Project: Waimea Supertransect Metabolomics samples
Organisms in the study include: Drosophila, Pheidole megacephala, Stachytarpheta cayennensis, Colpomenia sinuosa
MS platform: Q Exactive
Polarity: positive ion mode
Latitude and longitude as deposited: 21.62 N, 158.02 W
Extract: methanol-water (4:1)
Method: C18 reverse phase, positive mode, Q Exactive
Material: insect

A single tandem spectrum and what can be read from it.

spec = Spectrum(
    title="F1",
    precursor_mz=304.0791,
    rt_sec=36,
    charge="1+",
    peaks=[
    (220.037,100,"C7H11NO5P+ loss of CH8O4"),
    (122.060,31,"C7H8NO+"),
    (188.092,15),
    (268.058,10,"C8H15NO7P+ loss of 2 H2O"),
    (286.069,8),
    (152.071,6,"C8H10NO2+"),
    (116.071,5,"C5H10NO2+"),
    (170.081,4),
    (175.119,4),
    (250.048,3)
]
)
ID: Level 4: C8H18NO9P | [M+H]+.
